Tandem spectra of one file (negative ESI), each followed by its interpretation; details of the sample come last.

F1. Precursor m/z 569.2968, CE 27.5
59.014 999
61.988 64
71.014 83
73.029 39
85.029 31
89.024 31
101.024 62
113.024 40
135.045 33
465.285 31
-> Level 2: C29H46O11 | [M-H]- | C=C1C(OC2OC(CO)C(O)C(O)C2O)CC2C(C)(C)C(O)CCC2(C)C1CCC(C)=CCOC(=O)CC(=O)O Stereochemistry is not determined. Belongs to Prenol lipids. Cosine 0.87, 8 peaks.
Peak formulas, by exact mass: 59.014: C2H3O2- | 71.014: C3H3O2- | 73.029: C3H5O2- | 85.029: C4H5O2- | 89.024: C3H5O3- | 101.024: C4H5O3- | 113.024: C5H5O3-

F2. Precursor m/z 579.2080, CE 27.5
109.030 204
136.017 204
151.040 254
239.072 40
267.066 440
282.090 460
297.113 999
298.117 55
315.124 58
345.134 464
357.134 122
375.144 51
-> Ion C28H35O13-, likely [M-H]- of C28H36O13; structure open. Class: Lignan glycosides.
Peak formulas, by exact mass: 109.030: C6H5O2- | 136.017: C7H4O3-• | 151.040: C8H7O3- | 239.072: C15H11O3- | 267.066: C16H11O4- | 282.090: C17H14O4-• | 297.113: C18H17O4- | 345.134: C19H21O6- | 357.134: C20H21O6-

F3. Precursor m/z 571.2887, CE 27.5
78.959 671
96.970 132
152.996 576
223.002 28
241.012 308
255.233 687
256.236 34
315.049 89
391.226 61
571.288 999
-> LPI 16:0, C25H49O12P, [M-H]-; lysophosphatidylinositol by its class-specific fragments. The spectrum gives chain length, not branching or attachment site.
Peak formulas, by exact mass: 78.959: O3P- | 96.970: H2O4P- | 152.996: C3H6O5P- | 223.002: C6H8O7P- | 241.012: C6H10O8P- | 255.233: C16H31O2- | 315.049: C9H16O10P- | 391.226: C19H36O6P- | 571.288: C25H48O12P- (precursor)

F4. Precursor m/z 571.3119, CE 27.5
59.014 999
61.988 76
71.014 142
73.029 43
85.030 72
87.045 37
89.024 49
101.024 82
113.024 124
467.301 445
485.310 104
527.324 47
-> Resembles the [M-H]- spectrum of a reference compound (C=C1C(OC2OC(CO)C(O)C(O)C2O)CC2C(C)(C)C(O)CCC2(C)C1CCC(C)=CCOC(=O)CC(=O)O, m/z 569.2967); the precursor differs by +H2. Formula C29H48O11, [M-H]-. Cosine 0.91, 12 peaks.
Peak formulas, by exact mass: 59.014: C2H3O2- | 71.014: C3H3O2- | 73.029: C3H5O2- | 85.030: C4H5O2- | 87.045: C4H7O2- | 89.024: C3H5O3- | 101.024: C4H5O3- | 113.024: C5H5O3- | 467.301: C26H43O7- | 527.324: C28H47O9- loss of CO2

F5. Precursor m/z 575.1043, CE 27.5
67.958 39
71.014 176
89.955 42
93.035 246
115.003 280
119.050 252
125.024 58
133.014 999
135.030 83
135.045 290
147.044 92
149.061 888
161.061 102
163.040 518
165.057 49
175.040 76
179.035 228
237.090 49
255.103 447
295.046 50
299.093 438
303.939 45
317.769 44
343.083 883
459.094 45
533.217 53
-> Ion C26H23O15-, likely [M-H]- of C26H24O15; structure open.
Peak formulas, by exact mass: 71.014: C3H3O2- | 93.035: C6H5O- | 115.003: C4H3O4- | 119.050: C8H7O- | 125.024: C6H5O3- | 133.014: C4H5O5- | 135.030: C4H7O5- | 135.045: C8H7O2- | 149.061: C9H9O2- | 161.061: C10H9O2- | 163.040: C9H7O3- | 165.057: C9H9O3- | 175.040: C10H7O3- | 179.035: C9H7O4- | 255.103: C16H15O3- | 299.093: C17H15O5- | 343.083: C18H15O7- | 459.094: C22H19O11-
Chance of each structure for C26H24O15 [M-H]-: 0.11 O=C(O)CC(OC(=O)C1C(c2ccc(O)cc2)C(C(=O)OC(CC(=O)O)C(=O)O)C1c1ccc(O)c(O)c1)C(=O)O (in silico) | 0.89 something else

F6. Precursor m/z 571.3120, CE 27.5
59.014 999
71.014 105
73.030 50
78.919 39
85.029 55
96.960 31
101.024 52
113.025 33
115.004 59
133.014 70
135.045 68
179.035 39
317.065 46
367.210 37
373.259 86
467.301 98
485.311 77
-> Ion C29H47O11-, likely [M-H]- of C29H48O11; structure open.
Peak formulas, by exact mass: 59.014: C2H3O2- | 71.014: C3H3O2- | 73.030: C3H5O2- | 85.029: C4H5O2- | 101.024: C4H5O3- | 115.004: C4H3O4- | 133.014: C4H5O5- | 135.045: C8H7O2- | 373.259: C20H37O6- | 467.301: C26H43O7-

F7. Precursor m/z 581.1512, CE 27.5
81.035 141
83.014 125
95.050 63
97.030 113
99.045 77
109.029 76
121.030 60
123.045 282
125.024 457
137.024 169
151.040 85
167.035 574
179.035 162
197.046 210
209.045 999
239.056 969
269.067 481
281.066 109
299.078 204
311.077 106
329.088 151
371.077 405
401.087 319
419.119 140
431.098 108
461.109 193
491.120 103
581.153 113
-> [M-H]- of C26H30O15; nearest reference O=C1CC(c2ccc(O)c(O)c2)Oc2c1c(OC1OC(CO)C(O)C(O)C1O)cc(O)c2C1OCC(O)C(O)C1O, or a close isomer. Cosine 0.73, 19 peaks.
Peak formulas, by exact mass: 167.035: C8H7O4- | 179.035: C9H7O4- | 197.046: C9H9O5- | 209.045: C10H9O5- | 239.056: C11H11O6- | 269.067: C12H13O7- | 299.078: C13H15O8- | 311.077: C14H15O8- | 329.088: C14H17O9- | 371.077: C19H15O8- | 431.098: C21H19O10- | 461.109: C22H21O11- | 491.120: C23H23O12- loss of C3H6O3 | 581.153: C26H29O15- (precursor)

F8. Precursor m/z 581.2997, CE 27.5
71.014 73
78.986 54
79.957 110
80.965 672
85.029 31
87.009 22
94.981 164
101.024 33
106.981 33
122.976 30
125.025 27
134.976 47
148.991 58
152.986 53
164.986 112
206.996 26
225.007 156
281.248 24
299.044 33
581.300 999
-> Ion C27H49O11S-, likely [M-H]- of C27H50O11S; structure open. Class: Glycerolipids.
Peak formulas, by exact mass: 71.014: C3H3O2- | 78.986: CH3O2S- | 80.965: HO3S- | 85.029: C4H5O2- | 94.981: CH3O3S- | 101.024: C4H5O3- | 106.981: C2H3O3S- | 122.976: C2H3O4S- | 125.025: C6H5O3- | 134.976: C3H3O4S- | 148.991: C4H5O4S- | 152.986: C3H5O5S- | 164.986: C4H5O5S- | 225.007: C6H9O7S- | 581.300: C27H49O11S- (precursor)

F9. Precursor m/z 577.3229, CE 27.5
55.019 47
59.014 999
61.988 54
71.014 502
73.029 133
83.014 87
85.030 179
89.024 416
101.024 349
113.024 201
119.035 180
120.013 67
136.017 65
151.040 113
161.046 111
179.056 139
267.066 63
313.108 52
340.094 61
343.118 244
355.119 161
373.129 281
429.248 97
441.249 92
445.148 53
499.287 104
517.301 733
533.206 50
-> The ion is C28H49O12-.
Peak formulas, by exact mass: 55.019: C3H3O- | 59.014: C2H3O2- | 71.014: C3H3O2- | 73.029: C3H5O2- | 83.014: C4H3O2- | 85.030: C4H5O2- | 89.024: C3H5O3- | 101.024: C4H5O3- | 113.024: C5H5O3- | 119.035: C4H7O4- | 151.040: C8H7O3- | 161.046: C6H9O5- | 179.056: C6H11O6- | 313.108: C18H17O5- | 441.249: C23H37O8-

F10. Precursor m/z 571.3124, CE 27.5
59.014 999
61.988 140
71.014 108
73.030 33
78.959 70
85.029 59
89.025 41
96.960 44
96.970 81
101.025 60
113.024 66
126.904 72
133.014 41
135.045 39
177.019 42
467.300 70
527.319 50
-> The ion is C29H47O11-.
Peak formulas, by exact mass: 59.014: C2H3O2- | 71.014: C3H3O2- | 85.029: C4H5O2- | 89.025: C3H5O3- | 101.025: C4H5O3- | 113.024: C5H5O3- | 133.014: C4H5O5- | 177.019: C9H5O4-

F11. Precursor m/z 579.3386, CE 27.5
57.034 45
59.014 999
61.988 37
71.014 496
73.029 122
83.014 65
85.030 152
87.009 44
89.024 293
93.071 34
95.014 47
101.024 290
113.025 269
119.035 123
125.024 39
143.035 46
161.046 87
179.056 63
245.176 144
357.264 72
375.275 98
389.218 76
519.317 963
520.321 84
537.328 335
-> The ion is C28H51O12-. Class: Fatty Acyls.
Peak formulas, by exact mass: 57.034: C3H5O- | 59.014: C2H3O2- | 71.014: C3H3O2- | 73.029: C3H5O2- | 83.014: C4H3O2- | 85.030: C4H5O2- | 87.009: C3H3O3- | 89.024: C3H5O3- | 95.014: C5H3O2- | 101.024: C4H5O3- | 113.025: C5H5O3- | 119.035: C4H7O4- | 143.035: C6H7O4- | 161.046: C6H9O5- | 179.056: C6H11O6- | 245.176: C13H25O4- | 375.275: C20H39O6- | 389.218: C19H33O8- | 519.317: C26H47O10- loss of C2H4O2 | 537.328: C26H49O11- loss of C2H2O

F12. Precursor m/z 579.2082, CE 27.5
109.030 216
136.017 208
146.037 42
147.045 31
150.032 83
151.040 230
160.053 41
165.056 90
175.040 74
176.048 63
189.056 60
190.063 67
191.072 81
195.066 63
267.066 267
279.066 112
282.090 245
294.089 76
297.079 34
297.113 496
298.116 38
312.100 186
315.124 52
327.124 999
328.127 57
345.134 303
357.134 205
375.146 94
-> Ion C28H35O13-, likely [M-H]- of C28H36O13; structure open.
Peak formulas, by exact mass: 109.030: C6H5O2- | 136.017: C7H4O3-• | 151.040: C8H7O3- | 165.056: C9H9O3- | 175.040: C10H7O3- | 189.056: C11H9O3- | 191.072: C11H11O3- | 195.066: C10H11O4- | 267.066: C16H11O4- | 279.066: C17H11O4- | 282.090: C17H14O4-• | 312.100: C18H16O5-• | 315.124: C18H19O5- | 327.124: C19H19O5- | 345.134: C19H21O6- | 375.146: C20H23O7-

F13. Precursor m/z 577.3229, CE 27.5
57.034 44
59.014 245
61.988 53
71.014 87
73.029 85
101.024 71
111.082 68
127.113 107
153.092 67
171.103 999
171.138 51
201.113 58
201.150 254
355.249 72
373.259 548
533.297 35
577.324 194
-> Ion C28H49O12-, likely [M-H]- of C28H50O12; structure open.
Peak formulas, by exact mass: 57.034: C3H5O- | 59.014: C2H3O2- | 71.014: C3H3O2- | 73.029: C3H5O2- | 101.024: C4H5O3- | 111.082: C7H11O- | 127.113: C8H15O- | 153.092: C9H13O2- | 171.103: C9H15O3- | 201.113: C10H17O4- | 201.150: C11H21O3- | 355.249: C20H35O5- | 577.324: C28H49O12- (precursor)

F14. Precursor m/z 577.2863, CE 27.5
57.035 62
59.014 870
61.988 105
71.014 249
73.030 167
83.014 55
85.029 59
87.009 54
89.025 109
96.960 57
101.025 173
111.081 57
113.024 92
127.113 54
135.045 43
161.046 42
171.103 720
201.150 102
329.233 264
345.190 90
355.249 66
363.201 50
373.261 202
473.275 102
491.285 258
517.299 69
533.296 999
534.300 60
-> The ion is C27H45O13-.
Peak formulas, by exact mass: 57.035: C3H5O- | 59.014: C2H3O2- | 71.014: C3H3O2- | 73.030: C3H5O2- | 83.014: C4H3O2- | 85.029: C4H5O2- | 87.009: C3H3O3- | 89.025: C3H5O3- | 101.025: C4H5O3- | 111.081: C7H11O- | 113.024: C5H5O3- | 127.113: C8H15O- | 135.045: C8H7O2- | 161.046: C6H9O5- | 171.103: C9H15O3- | 201.150: C11H21O3- | 329.233: C18H33O5- | 355.249: C20H35O5- | 373.261: C20H37O6- | 533.296: C26H45O11- loss of CO2

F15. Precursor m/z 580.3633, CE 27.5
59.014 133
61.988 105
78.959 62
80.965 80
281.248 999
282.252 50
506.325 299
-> The ion is C28H55NO9P-.
Peak formulas, by exact mass: 59.014: C2H3O2- | 78.959: O3P- | 281.248: C18H33O2- | 506.325: C25H49NO7P- loss of C3H6O2

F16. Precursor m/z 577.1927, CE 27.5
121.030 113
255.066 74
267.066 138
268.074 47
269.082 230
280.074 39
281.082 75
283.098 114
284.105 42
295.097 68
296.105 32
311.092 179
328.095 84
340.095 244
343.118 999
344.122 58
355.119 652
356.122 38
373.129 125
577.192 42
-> Ion C28H33O13-, likely [M-H]- of C28H34O13; structure open.
Peak formulas, by exact mass: 121.030: C7H5O2- | 255.066: C15H11O4- | 267.066: C16H11O4- | 269.082: C16H13O4- | 281.082: C17H13O4- | 283.098: C17H15O4- | 311.092: C18H15O5- | 340.095: C19H16O6-• | 343.118: C19H19O6- | 355.119: C20H19O6- | 577.192: C28H33O13- (precursor)

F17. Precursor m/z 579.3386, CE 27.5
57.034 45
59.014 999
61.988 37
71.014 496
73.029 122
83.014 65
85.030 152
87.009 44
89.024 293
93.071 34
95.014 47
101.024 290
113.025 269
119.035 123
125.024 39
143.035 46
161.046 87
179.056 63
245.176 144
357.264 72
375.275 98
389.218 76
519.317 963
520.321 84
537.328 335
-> The ion is C28H51O12-. Class: Fatty Acyls.
Peak formulas, by exact mass: 57.034: C3H5O- | 59.014: C2H3O2- | 71.014: C3H3O2- | 73.029: C3H5O2- | 83.014: C4H3O2- | 85.030: C4H5O2- | 87.009: C3H3O3- | 89.024: C3H5O3- | 95.014: C5H3O2- | 101.024: C4H5O3- | 113.025: C5H5O3- | 119.035: C4H7O4- | 143.035: C6H7O4- | 161.046: C6H9O5- | 179.056: C6H11O6- | 245.176: C13H25O4- | 375.275: C20H39O6- | 389.218: C19H33O8- | 519.317: C26H47O10- loss of C2H4O2 | 537.328: C26H49O11- loss of C2H2O

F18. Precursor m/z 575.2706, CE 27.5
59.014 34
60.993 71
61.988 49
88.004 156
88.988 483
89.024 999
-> No annotation.

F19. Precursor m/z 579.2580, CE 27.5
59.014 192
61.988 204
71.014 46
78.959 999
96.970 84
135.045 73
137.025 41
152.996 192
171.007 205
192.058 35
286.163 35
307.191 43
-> Unknown.

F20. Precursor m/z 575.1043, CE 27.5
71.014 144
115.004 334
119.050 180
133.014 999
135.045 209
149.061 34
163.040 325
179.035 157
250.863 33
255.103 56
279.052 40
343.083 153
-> Ion C26H23O15-, likely [M-H]- of C26H24O15; structure open.
Peak formulas, by exact mass: 71.014: C3H3O2- | 115.004: C4H3O4- | 119.050: C8H7O- | 133.014: C4H5O5- | 135.045: C8H7O2- | 163.040: C9H7O3- | 179.035: C9H7O4- | 255.103: C16H15O3- | 279.052: C13H11O7- | 343.083: C18H15O7-

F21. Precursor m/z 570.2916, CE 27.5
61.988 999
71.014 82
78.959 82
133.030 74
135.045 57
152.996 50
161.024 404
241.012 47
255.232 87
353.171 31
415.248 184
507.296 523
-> Not annotated.

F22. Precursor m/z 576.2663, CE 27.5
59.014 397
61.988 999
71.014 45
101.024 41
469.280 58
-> No confident match or formula.

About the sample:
Study organism: Adiantum capillus-veneris
Acquired on: Q Exactive
Study: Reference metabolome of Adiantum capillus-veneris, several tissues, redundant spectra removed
